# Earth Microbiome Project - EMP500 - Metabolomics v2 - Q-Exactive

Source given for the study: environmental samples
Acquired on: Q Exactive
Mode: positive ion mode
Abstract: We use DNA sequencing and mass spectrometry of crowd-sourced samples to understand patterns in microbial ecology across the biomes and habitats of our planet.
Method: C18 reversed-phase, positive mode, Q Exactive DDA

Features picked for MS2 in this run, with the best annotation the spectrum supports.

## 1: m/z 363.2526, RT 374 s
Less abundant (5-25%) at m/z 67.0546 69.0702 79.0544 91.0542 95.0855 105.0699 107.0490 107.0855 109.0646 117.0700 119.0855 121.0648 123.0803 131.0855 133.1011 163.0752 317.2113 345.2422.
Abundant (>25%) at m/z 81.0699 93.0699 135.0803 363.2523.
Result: Ion formula C22H35O4+; adduct and structure open. (p = 1.00).
Fragment ions: 67.0546 C5H7+; 69.0702 C5H9+; 79.0544 C6H7+; 81.0699 C6H9+; 91.0542 C7H7+; 93.0699 C7H9+; 95.0855 C7H11+; 105.0699 C8H9+; 107.0490 C7H7O+; 107.0855 C8H11+; 109.0646 C7H9O+; 117.0700 C9H9+; 119.0855 C9H11+; 121.0648 C8H9O+; 123.0803 C8H11O+; 163.0752 C10H11O2+; 317.2113 C20H29O3+ (loss of C2H6O); 345.2422 C22H33O3+ (loss of H2O); 363.2523 precursor

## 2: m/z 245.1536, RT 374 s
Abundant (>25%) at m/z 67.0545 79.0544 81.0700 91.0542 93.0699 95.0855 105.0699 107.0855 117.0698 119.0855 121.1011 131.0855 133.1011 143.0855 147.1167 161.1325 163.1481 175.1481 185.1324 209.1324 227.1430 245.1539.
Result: Ion formula C16H21O2+; adduct and structure open. (p = 0.99).
Fragment ions: 67.0545 C5H7+; 79.0544 C6H7+; 81.0700 C6H9+; 91.0542 C7H7+; 93.0699 C7H9+; 95.0855 C7H11+; 105.0699 C8H9+; 107.0855 C8H11+; 117.0698 C9H9+; 119.0855 C9H11+; 143.0855 C11H11+; 147.1167 C11H15+ (loss of C5H6O2); 161.1325 C12H17+ (loss of C4H4O2); 163.1481 C12H19+ (loss of C4H2O2); 175.1481 C13H19+ (loss of C3H2O2); 185.1324 C14H17+ (loss of C2H4O2); 209.1324 C16H17+ (loss of 2 H2O); 227.1430 C16H19O+ (loss of H2O); 245.1539 precursor

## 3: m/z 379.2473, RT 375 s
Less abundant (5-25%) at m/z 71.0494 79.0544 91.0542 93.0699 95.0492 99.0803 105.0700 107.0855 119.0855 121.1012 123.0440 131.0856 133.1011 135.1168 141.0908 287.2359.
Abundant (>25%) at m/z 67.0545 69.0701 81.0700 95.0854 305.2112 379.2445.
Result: Level 4: C22H34O5 | [M+H]+.
Fragment ions: 67.0545 C5H7+; 69.0701 C5H9+; 71.0494 C4H7O+; 79.0544 C6H7+; 81.0700 C6H9+; 91.0542 C7H7+; 93.0699 C7H9+; 95.0492 C6H7O+; 95.0854 C7H11+; 99.0803 C6H11O+; 105.0700 C8H9+; 107.0855 C8H11+; 119.0855 C9H11+; 123.0440 C7H7O2+; 135.1168 C10H15+; 141.0908 C8H13O2+; 287.2359 C20H31O+ (loss of C2H4O4); 305.2112 C19H29O3+ (loss of C3H6O2); 379.2445 precursor

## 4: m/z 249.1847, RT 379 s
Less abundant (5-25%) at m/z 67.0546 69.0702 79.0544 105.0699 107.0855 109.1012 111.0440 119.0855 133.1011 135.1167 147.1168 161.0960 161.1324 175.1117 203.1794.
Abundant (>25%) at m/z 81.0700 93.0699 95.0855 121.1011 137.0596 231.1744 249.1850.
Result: Ion formula C16H25O2+; adduct and structure open. (p = 1.00).
Fragment ions: 67.0546 C5H7+; 69.0702 C5H9+; 79.0544 C6H7+; 81.0700 C6H9+; 93.0699 C7H9+; 95.0855 C7H11+; 105.0699 C8H9+; 107.0855 C8H11+; 109.1012 C8H13+; 111.0440 C6H7O2+; 119.0855 C9H11+; 135.1167 C10H15+; 137.0596 C8H9O2+; 147.1168 C11H15+; 161.0960 C11H13O+ (loss of C5H12O); 161.1324 C12H17+ (loss of C4H8O2); 175.1117 C12H15O+ (loss of C4H10O); 203.1794 C15H23+ (loss of CH2O2); 231.1744 C16H23O+ (loss of H2O); 249.1850 precursor

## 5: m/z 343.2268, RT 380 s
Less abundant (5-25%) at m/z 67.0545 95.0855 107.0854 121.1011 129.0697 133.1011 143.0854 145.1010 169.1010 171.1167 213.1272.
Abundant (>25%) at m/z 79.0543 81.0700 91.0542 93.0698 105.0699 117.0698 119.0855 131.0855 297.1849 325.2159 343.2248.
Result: Ion formula C22H31O3+; adduct and structure open. (p = 1.00).
Fragment ions: 67.0545 C5H7+; 79.0543 C6H7+; 81.0700 C6H9+; 91.0542 C7H7+; 93.0698 C7H9+; 95.0855 C7H11+; 105.0699 C8H9+; 107.0854 C8H11+; 117.0698 C9H9+; 119.0855 C9H11+; 129.0697 C10H9+; 143.0854 C11H11+; 169.1010 C13H13+; 171.1167 C13H15+; 213.1272 C15H17O+; 297.1849 C20H25O2+ (loss of C2H6O); 325.2159 C22H29O2+ (loss of H2O); 343.2248 precursor
